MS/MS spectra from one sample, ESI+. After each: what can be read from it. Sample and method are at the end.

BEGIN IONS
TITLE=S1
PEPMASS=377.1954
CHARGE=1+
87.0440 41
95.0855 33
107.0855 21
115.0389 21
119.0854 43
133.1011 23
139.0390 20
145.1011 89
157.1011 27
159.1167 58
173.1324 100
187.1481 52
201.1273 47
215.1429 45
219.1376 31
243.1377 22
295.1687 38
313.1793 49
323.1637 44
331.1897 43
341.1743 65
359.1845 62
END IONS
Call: Composition C21H29O6+; not identified further. Observed at 4.5 min.
Assigned peaks: 87.0440: C4H7O2+ | 95.0855: C7H11+ | 107.0855: C8H11+ | 115.0389: C5H7O3+ | 119.0854: C9H11+ | 139.0390: C7H7O3+ | 145.1011: C11H13+ | 157.1011: C12H13+ | 159.1167: C12H15+ | 173.1324: C13H17+ | 187.1481: C14H19+ | 201.1273: C14H17O+ | 215.1429: C15H19O+ | 219.1376: C14H19O2+ | 243.1377: C16H19O2+ | 295.1687: C20H23O2+ (CH6O4 lost) | 313.1793: C20H25O3+ (CH2O2 + H2O lost) | 323.1637: C21H23O3+ (3 H2O lost) | 331.1897: C20H27O4+ (CH2O2 lost) | 341.1743: C21H25O4+ (2 H2O lost) | 359.1845: C21H27O5+ (H2O lost)

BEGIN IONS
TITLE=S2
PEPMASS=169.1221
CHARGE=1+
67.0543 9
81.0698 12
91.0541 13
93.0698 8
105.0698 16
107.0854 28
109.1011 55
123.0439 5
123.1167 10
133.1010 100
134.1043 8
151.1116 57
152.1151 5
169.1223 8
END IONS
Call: Composition C10H17O2+; not identified further. Class: Lactones. Observed at 4.5 min.
Assigned peaks: 67.0543: C5H7+ | 81.0698: C6H9+ (C4H8O2 lost) | 91.0541: C7H7+ (C3H10O2 lost) | 93.0698: C7H9+ (C3H8O2 lost) | 105.0698: C8H9+ (C2H8O2 lost) | 107.0854: C8H11+ (C2H6O2 lost) | 109.1011: C8H13+ (C2H4O2 lost) | 123.1167: C9H15+ (CH2O2 lost) | 151.1116: C10H15O+ (H2O lost) | 169.1223: precursor

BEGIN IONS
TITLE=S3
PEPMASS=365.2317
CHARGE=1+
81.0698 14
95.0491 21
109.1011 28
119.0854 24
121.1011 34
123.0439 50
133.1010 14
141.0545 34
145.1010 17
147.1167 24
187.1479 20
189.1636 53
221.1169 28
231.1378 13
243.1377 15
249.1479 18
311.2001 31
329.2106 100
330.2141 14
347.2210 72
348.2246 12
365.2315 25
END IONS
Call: Composition C21H33O5+; not identified further. Observed at 4.6 min.
Assigned peaks: 81.0698: C6H9+ | 95.0491: C6H7O+ | 109.1011: C8H13+ | 119.0854: C9H11+ | 123.0439: C7H7O2+ | 141.0545: C7H9O3+ | 145.1010: C11H13+ | 147.1167: C11H15+ | 187.1479: C14H19+ | 189.1636: C14H21+ | 221.1169: C13H17O3+ | 231.1378: C15H19O2+ | 249.1479: C15H21O3+ | 311.2001: C21H27O2+ (3 H2O lost) | 329.2106: C21H29O3+ (2 H2O lost) | 347.2210: C21H31O4+ (H2O lost) | 365.2315: precursor

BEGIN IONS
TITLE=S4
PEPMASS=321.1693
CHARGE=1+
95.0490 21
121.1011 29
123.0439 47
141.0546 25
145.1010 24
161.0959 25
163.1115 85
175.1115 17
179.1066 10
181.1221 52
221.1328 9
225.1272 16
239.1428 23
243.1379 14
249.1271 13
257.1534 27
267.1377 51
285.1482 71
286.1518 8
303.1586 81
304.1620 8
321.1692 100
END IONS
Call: Composition C18H25O5+; not identified further. Observed at 4.6 min.
Assigned peaks: 95.0490: C6H7O+ | 123.0439: C7H7O2+ | 141.0546: C7H9O3+ | 145.1010: C11H13+ | 161.0959: C11H13O+ | 163.1115: C11H15O+ | 175.1115: C12H15O+ | 179.1066: C11H15O2+ | 181.1221: C11H17O2+ | 221.1328: C17H17+ | 225.1272: C16H17O+ (C2H8O4 lost) | 239.1428: C17H19O+ (CH6O4 lost) | 243.1379: C16H19O2+ (C2H6O3 lost) | 249.1271: C18H17O+ (H8O4 lost) | 257.1534: C17H21O2+ (CH2O2 + H2O lost) | 267.1377: C18H19O2+ (3 H2O lost) | 285.1482: C18H21O3+ (2 H2O lost) | 303.1586: C18H23O4+ (H2O lost) | 321.1692: precursor

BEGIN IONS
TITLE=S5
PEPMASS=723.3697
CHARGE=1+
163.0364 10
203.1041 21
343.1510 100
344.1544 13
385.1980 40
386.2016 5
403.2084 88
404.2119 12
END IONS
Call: Unknown. Observed at 4.6 min.

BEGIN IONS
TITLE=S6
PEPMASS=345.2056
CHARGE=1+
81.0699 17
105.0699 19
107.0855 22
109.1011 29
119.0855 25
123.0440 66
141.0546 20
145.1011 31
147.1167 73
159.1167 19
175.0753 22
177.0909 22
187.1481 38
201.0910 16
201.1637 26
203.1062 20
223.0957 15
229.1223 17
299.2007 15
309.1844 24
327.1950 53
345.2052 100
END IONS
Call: Composition C21H29O4+; not identified further. Observed at 4.6 min.
Assigned peaks: 81.0699: C6H9+ | 105.0699: C8H9+ | 107.0855: C8H11+ | 109.1011: C8H13+ | 119.0855: C9H11+ | 123.0440: C7H7O2+ | 141.0546: C7H9O3+ | 145.1011: C11H13+ | 147.1167: C11H15+ | 159.1167: C12H15+ | 175.0753: C11H11O2+ | 177.0909: C11H13O2+ | 187.1481: C14H19+ | 201.0910: C13H13O2+ | 201.1637: C15H21+ | 203.1062: C13H15O2+ | 223.0957: C12H15O4+ | 229.1223: C15H17O2+ | 299.2007: C20H27O2+ (CH2O2 lost) | 309.1844: C21H25O2+ (2 H2O lost) | 327.1950: C21H27O3+ (H2O lost) | 345.2052: precursor

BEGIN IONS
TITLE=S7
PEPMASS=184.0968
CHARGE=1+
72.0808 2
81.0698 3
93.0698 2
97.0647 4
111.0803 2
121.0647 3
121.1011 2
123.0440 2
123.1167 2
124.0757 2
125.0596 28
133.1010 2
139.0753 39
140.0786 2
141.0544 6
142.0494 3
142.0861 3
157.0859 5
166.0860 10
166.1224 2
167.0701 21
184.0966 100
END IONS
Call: Likely formula C9H13NO3 ([M+H]+, ion C9H14NO3+). Observed at 4.6 min.
Structure candidates for C9H13NO3 [M+H]+, most likely first: 3-Aipta, CC(=O)C1=C(O)C(C(C)C)NC1=O (15%) | something else (85%)
Assigned peaks: 72.0808: C4H10N+ | 81.0698: C6H9+ | 93.0698: C7H9+ (C2H5NO3 lost) | 97.0647: C6H9O+ (C3H5NO2 lost) | 111.0803: C7H11O+ (C2H3NO2 lost) | 121.0647: C8H9O+ (CH5NO2 lost) | 123.0440: C7H7O2+ (C2H7NO lost) | 124.0757: C7H10NO+ (C2H4O2 lost) | 125.0596: C7H9O2+ (C2H5NO lost) | 139.0753: C8H11O2+ (CH3NO lost) | 141.0544: C7H9O3+ (C2H5N lost) | 142.0494: C6H8NO3+ (C3H6 lost) | 142.0861: C7H12NO2+ (C2H2O lost) | 157.0859: C8H13O3+ (HCN lost) | 166.0860: C9H12NO2+ (H2O lost) | 167.0701: C9H11O3+ (NH3 lost) | 184.0966: precursor

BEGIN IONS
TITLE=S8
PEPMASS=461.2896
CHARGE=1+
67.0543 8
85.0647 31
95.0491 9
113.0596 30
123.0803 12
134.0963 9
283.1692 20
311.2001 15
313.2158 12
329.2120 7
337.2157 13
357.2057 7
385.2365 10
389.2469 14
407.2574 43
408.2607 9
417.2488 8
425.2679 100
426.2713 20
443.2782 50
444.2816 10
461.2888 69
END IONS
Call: Composition C27H41O6+; not identified further. Observed at 4.6 min.
Assigned peaks: 67.0543: C5H7+ | 85.0647: C5H9O+ | 95.0491: C6H7O+ | 113.0596: C6H9O2+ | 123.0803: C8H11O+ | 283.1692: C19H23O2+ | 311.2001: C21H27O2+ | 313.2158: C21H29O2+ | 329.2120: C21H29O3+ | 357.2057: C22H29O4+ | 385.2365: C24H33O4+ (C3H8O2 lost) | 389.2469: C27H33O2+ (H8O4 lost) | 407.2574: C27H35O3+ (3 H2O lost) | 425.2679: C27H37O4+ (2 H2O lost) | 443.2782: C27H39O5+ (H2O lost) | 461.2888: precursor

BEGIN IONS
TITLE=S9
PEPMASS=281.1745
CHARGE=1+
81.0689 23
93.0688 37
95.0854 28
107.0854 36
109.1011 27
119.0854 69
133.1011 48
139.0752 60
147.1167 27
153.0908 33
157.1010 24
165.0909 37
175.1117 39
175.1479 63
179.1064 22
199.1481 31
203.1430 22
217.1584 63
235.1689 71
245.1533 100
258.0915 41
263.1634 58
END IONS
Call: Likely formula C16H24O4 ([M+H]+, ion C16H25O4+). Observed at 4.6 min.
Structure candidates for C16H24O4 [M+H]+, most likely first: CC1CCCC=CC2CC(O)CC2C(O)C=CC(=O)O1 (24%) | CC12CCC3C(C)(C(=O)O)CCCC3(C)C1CC(=O)O2 (3%) | something else (73%)
Assigned peaks: 81.0689: C6H9+ | 95.0854: C7H11+ | 107.0854: C8H11+ | 109.1011: C8H13+ | 119.0854: C9H11+ | 139.0752: C8H11O2+ | 147.1167: C11H15+ | 153.0908: C9H13O2+ | 165.0909: C10H13O2+ | 175.1117: C12H15O+ | 175.1479: C13H19+ | 179.1064: C11H15O2+ | 199.1481: C15H19+ (CH6O4 lost) | 203.1430: C14H19O+ (C2H6O3 lost) | 217.1584: C15H21O+ (CH2O2 + H2O lost) | 235.1689: C15H23O2+ (CH2O2 lost) | 245.1533: C16H21O2+ (2 H2O lost) | 263.1634: C16H23O3+ (H2O lost)

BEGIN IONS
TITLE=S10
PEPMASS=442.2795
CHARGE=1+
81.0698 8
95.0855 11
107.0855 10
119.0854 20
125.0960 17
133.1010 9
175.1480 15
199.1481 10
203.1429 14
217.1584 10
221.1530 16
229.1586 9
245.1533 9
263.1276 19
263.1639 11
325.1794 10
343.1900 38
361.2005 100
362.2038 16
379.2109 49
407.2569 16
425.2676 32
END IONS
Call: Likely formula C23H36O7 ([M+NH4]+, ion C23H40NO7+). Observed at 4.7 min.
Assigned peaks: 81.0698: C6H9+ | 95.0855: C7H11+ | 107.0855: C8H11+ | 119.0854: C9H11+ | 125.0960: C8H13O+ | 175.1480: C13H19+ | 199.1481: C15H19+ | 203.1429: C14H19O+ | 217.1584: C15H21O+ | 221.1530: C14H21O2+ | 229.1586: C16H21O+ | 263.1639: C16H23O3+ | 325.1794: C21H25O3+ | 343.1900: C21H27O4+ (C2H13NO3 lost) | 361.2005: C21H29O5+ (C2H11NO2 lost) | 379.2109: C21H31O6+ (C2H9NO lost)

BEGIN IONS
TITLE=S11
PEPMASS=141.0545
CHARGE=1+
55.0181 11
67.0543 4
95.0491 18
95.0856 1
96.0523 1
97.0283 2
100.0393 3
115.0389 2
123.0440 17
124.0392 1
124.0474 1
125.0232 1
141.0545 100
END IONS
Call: Composition C7H9O3+; not identified further. Observed at 4.7 min.
Assigned peaks: 55.0181: C3H3O+ (C4H6O2 lost) | 67.0543: C5H7+ (C2H2O3 lost) | 95.0491: C6H7O+ (CH2O2 lost) | 97.0283: C5H5O2+ (C2H4O lost) | 115.0389: C5H7O3+ (C2H2 lost) | 123.0440: C7H7O2+ (H2O lost) | 125.0232: C6H5O3+ (CH4 lost) | 141.0545: precursor

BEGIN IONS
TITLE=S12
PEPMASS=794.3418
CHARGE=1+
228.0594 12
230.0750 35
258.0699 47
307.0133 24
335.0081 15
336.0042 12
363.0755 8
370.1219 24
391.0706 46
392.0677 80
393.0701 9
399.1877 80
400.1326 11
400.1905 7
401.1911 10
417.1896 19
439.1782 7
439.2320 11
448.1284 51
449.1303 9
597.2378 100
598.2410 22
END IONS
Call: Unassigned. Observed at 4.7 min.

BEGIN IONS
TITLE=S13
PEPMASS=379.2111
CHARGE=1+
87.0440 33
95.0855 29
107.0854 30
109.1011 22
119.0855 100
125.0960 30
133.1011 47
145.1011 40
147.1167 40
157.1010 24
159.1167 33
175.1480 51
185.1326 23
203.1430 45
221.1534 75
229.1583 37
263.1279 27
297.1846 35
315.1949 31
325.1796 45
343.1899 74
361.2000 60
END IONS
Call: Composition C21H31O6+; not identified further. Observed at 4.7 min.
Assigned peaks: 87.0440: C4H7O2+ | 95.0855: C7H11+ | 107.0854: C8H11+ | 109.1011: C8H13+ | 119.0855: C9H11+ | 125.0960: C8H13O+ | 145.1011: C11H13+ | 147.1167: C11H15+ | 157.1010: C12H13+ | 159.1167: C12H15+ | 175.1480: C13H19+ | 185.1326: C14H17+ | 203.1430: C14H19O+ | 221.1534: C14H21O2+ | 229.1583: C16H21O+ | 263.1279: C15H19O4+ | 297.1846: C20H25O2+ (CH6O4 lost) | 315.1949: C20H27O3+ (CH2O2 + H2O lost) | 325.1796: C21H25O3+ (3 H2O lost) | 343.1899: C21H27O4+ (2 H2O lost) | 361.2000: C21H29O5+ (H2O lost)

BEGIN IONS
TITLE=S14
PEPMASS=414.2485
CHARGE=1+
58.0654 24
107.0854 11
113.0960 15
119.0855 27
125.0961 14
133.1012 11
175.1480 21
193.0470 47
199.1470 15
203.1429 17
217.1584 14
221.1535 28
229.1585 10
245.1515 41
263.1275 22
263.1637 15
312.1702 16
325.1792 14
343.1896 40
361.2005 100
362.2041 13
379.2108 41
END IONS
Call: Composition C21H36NO7+; not identified further. Observed at 4.7 min.
Assigned peaks: 107.0854: C8H11+ | 113.0960: C7H13O+ | 119.0855: C9H11+ | 125.0961: C8H13O+ | 175.1480: C13H19+ | 199.1470: C15H19+ | 203.1429: C14H19O+ | 217.1584: C15H21O+ | 221.1535: C14H21O2+ | 263.1637: C16H23O3+ | 325.1792: C21H25O3+ (H11NO4 lost) | 343.1896: C21H27O4+ (H9NO3 lost) | 361.2005: C21H29O5+ (2 H2O + NH3 lost) | 379.2108: C21H31O6+ (H2O + NH3 lost)

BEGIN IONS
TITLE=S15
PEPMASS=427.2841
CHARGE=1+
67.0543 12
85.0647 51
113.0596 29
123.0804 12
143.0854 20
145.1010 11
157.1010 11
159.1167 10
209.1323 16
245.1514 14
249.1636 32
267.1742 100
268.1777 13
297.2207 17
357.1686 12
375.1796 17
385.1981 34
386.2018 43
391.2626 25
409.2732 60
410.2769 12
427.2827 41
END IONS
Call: Composition C27H39O4+; not identified further. Class: Steroids and steroid derivatives. Observed at 4.7 min.
Assigned peaks: 67.0543: C5H7+ | 85.0647: C5H9O+ | 113.0596: C6H9O2+ | 123.0804: C8H11O+ | 143.0854: C11H11+ | 145.1010: C11H13+ | 157.1010: C12H13+ | 159.1167: C12H15+ | 209.1323: C16H17+ | 249.1636: C19H21+ | 267.1742: C19H23O+ | 297.2207: C21H29O+ | 391.2626: C27H35O2+ (2 H2O lost) | 409.2732: C27H37O3+ (H2O lost) | 427.2827: precursor

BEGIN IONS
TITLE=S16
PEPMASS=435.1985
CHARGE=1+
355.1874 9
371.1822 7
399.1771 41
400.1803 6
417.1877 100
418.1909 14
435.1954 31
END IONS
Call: Likely formula C21H32O8 ([M+Na]+, ion C21H32NaO8+). Observed at 4.7 min.
Assigned peaks: 355.1874: C20H28NaO4+ (CH4O4 lost) | 371.1822: C20H28NaO5+ (CH2O2 + H2O lost) | 417.1877: C21H30NaO7+ (H2O lost) | 435.1954: precursor

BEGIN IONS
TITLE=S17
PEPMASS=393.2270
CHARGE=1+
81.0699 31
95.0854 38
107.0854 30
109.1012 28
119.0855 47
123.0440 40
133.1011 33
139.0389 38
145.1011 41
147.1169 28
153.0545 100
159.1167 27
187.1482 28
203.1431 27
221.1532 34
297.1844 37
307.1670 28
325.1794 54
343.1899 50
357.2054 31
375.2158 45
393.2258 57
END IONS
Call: Composition C22H33O6+; not identified further. Observed at 4.7 min.
Assigned peaks: 81.0699: C6H9+ | 95.0854: C7H11+ | 107.0854: C8H11+ | 109.1012: C8H13+ | 119.0855: C9H11+ | 123.0440: C7H7O2+ | 139.0389: C7H7O3+ | 145.1011: C11H13+ | 147.1169: C11H15+ | 153.0545: C8H9O3+ | 159.1167: C12H15+ | 187.1482: C14H19+ | 203.1431: C14H19O+ | 221.1532: C14H21O2+ | 297.1844: C20H25O2+ (C2H8O4 lost) | 325.1794: C21H25O3+ (CH8O3 lost) | 343.1899: C21H27O4+ (CH6O2 lost) | 357.2054: C22H29O4+ (2 H2O lost) | 375.2158: C22H31O5+ (H2O lost) | 393.2258: precursor

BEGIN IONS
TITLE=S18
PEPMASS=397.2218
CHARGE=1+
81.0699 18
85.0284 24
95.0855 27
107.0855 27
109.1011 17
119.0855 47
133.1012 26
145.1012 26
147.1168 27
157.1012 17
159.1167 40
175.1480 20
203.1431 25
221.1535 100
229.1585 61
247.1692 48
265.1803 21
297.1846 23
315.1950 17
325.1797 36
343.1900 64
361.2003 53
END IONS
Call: Tentative composition C21H33O7+. Observed at 4.8 min.
Assigned peaks: 81.0699: C6H9+ | 85.0284: C4H5O2+ | 95.0855: C7H11+ | 107.0855: C8H11+ | 109.1011: C8H13+ | 119.0855: C9H11+ | 145.1012: C11H13+ | 147.1168: C11H15+ | 157.1012: C12H13+ | 159.1167: C12H15+ | 175.1480: C13H19+ | 203.1431: C14H19O+ | 221.1535: C14H21O2+ | 229.1585: C16H21O+ | 247.1692: C16H23O2+ | 265.1803: C16H25O3+ | 297.1846: C20H25O2+ | 315.1950: C20H27O3+ (CH6O4 lost) | 325.1797: C21H25O3+ (H8O4 lost) | 343.1900: C21H27O4+ (3 H2O lost) | 361.2003: C21H29O5+ (2 H2O lost)

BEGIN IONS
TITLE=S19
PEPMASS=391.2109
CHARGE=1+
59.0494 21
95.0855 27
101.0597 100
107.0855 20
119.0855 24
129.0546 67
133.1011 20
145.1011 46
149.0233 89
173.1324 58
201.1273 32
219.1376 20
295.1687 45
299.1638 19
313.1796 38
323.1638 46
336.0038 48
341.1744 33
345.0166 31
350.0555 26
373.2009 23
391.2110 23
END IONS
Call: Composition C22H31O6+; not identified further. Observed at 4.8 min.
Assigned peaks: 59.0494: C3H7O+ | 95.0855: C7H11+ | 101.0597: C5H9O2+ | 107.0855: C8H11+ | 119.0855: C9H11+ | 129.0546: C6H9O3+ | 145.1011: C11H13+ | 149.0233: C8H5O3+ | 173.1324: C13H17+ | 201.1273: C14H17O+ | 219.1376: C14H19O2+ | 295.1687: C20H23O2+ (C2H8O4 lost) | 299.1638: C19H23O3+ (C3H8O3 lost) | 313.1796: C20H25O3+ (C2H6O3 lost) | 323.1638: C21H23O3+ (CH8O3 lost) | 341.1744: C21H25O4+ (CH6O2 lost) | 373.2009: C22H29O5+ (H2O lost) | 391.2110: precursor

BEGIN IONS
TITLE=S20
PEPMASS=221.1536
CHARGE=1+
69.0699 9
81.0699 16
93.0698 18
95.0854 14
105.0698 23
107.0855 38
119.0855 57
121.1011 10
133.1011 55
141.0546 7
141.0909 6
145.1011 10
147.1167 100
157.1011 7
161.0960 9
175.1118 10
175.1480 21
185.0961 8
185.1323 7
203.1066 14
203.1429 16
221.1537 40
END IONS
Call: Composition C14H21O2+; not identified further. Observed at 4.8 min.
Assigned peaks: 69.0699: C5H9+ | 81.0699: C6H9+ | 93.0698: C7H9+ | 95.0854: C7H11+ | 105.0698: C8H9+ | 107.0855: C8H11+ | 119.0855: C9H11+ | 141.0909: C8H13O2+ (C6H8 lost) | 145.1011: C11H13+ (C3H8O2 lost) | 147.1167: C11H15+ (C3H6O2 lost) | 157.1011: C12H13+ (C2H8O2 lost) | 161.0960: C11H13O+ (C3H8O lost) | 175.1118: C12H15O+ (C2H6O lost) | 175.1480: C13H19+ (CH2O2 lost) | 185.1323: C14H17+ (2 H2O lost) | 203.1429: C14H19O+ (H2O lost) | 221.1537: precursor

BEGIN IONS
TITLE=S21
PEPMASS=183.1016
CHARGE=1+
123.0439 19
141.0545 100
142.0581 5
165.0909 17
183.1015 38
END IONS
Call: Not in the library, but it fragments like 2-Methyl-5-(prop-1-en-2-yl)cyclohex-3-enone (C=C(C)C1C=CC(C)C(=O)C1) offset by +31.9898 = +O2. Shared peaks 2, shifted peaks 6. Ion C10H15O3+, neutral C10H14O3. Reads as two more oxygens. The scaffold is a hypothesis. Observed at 4.8 min.
Assigned peaks: 123.0439: C7H7O2+ (C3H8O lost) | 141.0545: C7H9O3+ (C3H6 lost) | 165.0909: C10H13O2+ (H2O lost) | 183.1015: precursor

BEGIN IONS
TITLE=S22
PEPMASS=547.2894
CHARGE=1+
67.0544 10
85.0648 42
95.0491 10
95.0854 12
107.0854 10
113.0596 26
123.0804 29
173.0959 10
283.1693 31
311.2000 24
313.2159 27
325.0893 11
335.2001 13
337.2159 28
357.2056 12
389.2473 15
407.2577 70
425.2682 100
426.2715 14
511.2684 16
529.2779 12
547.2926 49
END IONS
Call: Tentative composition C30H43O9+. Observed at 4.8 min.
Assigned peaks: 67.0544: C5H7+ | 85.0648: C5H9O+ | 95.0491: C6H7O+ | 95.0854: C7H11+ | 107.0854: C8H11+ | 113.0596: C6H9O2+ | 123.0804: C8H11O+ | 173.0959: C12H13O+ | 283.1693: C19H23O2+ | 311.2000: C21H27O2+ | 313.2159: C21H29O2+ | 335.2001: C23H27O2+ | 337.2159: C23H29O2+ | 357.2056: C22H29O4+ | 389.2473: C27H33O2+ | 407.2577: C27H35O3+ | 425.2682: C27H37O4+ | 511.2684: C30H39O7+ (2 H2O lost) | 529.2779: C30H41O8+ (H2O lost) | 547.2926: precursor

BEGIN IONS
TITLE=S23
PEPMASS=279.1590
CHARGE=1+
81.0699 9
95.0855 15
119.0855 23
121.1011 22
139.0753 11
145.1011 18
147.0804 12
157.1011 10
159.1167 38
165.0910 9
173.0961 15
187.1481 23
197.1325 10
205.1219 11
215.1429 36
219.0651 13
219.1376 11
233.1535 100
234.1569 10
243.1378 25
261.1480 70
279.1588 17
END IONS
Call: Likely formula C16H22O4 ([M+H]+, ion C16H23O4+). Observed at 4.8 min.
Assigned peaks: 81.0699: C6H9+ | 95.0855: C7H11+ | 119.0855: C9H11+ | 139.0753: C8H11O2+ | 145.1011: C11H13+ | 147.0804: C10H11O+ | 157.1011: C12H13+ | 159.1167: C12H15+ | 165.0910: C10H13O2+ | 173.0961: C12H13O+ | 187.1481: C14H19+ (C2H4O4 lost) | 197.1325: C15H17+ (CH6O4 lost) | 205.1219: C13H17O2+ (C3H6O2 lost) | 215.1429: C15H19O+ (CH2O2 + H2O lost) | 219.1376: C14H19O2+ (C2H4O2 lost) | 233.1535: C15H21O2+ (CH2O2 lost) | 243.1378: C16H19O2+ (2 H2O lost) | 261.1480: C16H21O3+ (H2O lost) | 279.1588: precursor

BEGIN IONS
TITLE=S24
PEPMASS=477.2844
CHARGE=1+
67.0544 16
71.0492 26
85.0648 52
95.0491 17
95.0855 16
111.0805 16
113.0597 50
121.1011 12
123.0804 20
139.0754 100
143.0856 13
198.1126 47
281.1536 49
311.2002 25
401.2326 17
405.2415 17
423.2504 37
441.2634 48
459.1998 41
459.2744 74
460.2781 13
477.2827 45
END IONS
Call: Composition C27H41O7+; not identified further. Observed at 4.8 min.
Assigned peaks: 67.0544: C5H7+ | 71.0492: C4H7O+ | 85.0648: C5H9O+ | 95.0491: C6H7O+ | 95.0855: C7H11+ | 111.0805: C7H11O+ | 113.0597: C6H9O2+ | 123.0804: C8H11O+ | 139.0754: C8H11O2+ | 143.0856: C11H11+ | 311.2002: C21H27O2+ | 401.2326: C24H33O5+ (C3H8O2 lost) | 405.2415: C27H33O3+ (H8O4 lost) | 441.2634: C27H37O5+ (2 H2O lost) | 459.2744: C27H39O6+ (H2O lost) | 477.2827: precursor

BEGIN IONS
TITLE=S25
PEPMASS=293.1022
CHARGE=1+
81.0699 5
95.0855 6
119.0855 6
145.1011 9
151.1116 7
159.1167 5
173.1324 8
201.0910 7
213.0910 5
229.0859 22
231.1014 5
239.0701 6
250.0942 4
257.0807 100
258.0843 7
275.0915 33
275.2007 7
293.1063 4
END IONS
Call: Level 3: C15H16O6 | [M+H]+ | Altenuene or isomer | COc1cc(O)c2c(c1)C1=CC(O)C(O)CC1(C)OC2=O. Compound class: Benzopyrans. Observed at 4.8 min.
Assigned peaks: 201.0910: C13H13O2+ (C2H4O4 lost) | 213.0910: C14H13O2+ (CH4O4 lost) | 229.0859: C14H13O3+ (CH2O2 + H2O lost) | 231.1014: C14H15O3+ (CH2O3 lost) | 239.0701: C15H11O3+ (3 H2O lost) | 257.0807: C15H13O4+ (2 H2O lost) | 275.0915: C15H15O5+ (H2O lost)

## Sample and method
Species: Alternaria
Mass spectrometer: Q Exactive
Preparation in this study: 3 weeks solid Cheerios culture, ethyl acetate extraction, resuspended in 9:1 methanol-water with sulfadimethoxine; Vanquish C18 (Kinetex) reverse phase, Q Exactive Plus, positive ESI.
Time: 3 weeks
Method: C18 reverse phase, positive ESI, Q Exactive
Extract: ethyl acetate
Material: fungal culture extract
Title: Chemical and Genetic Fungal Diversity
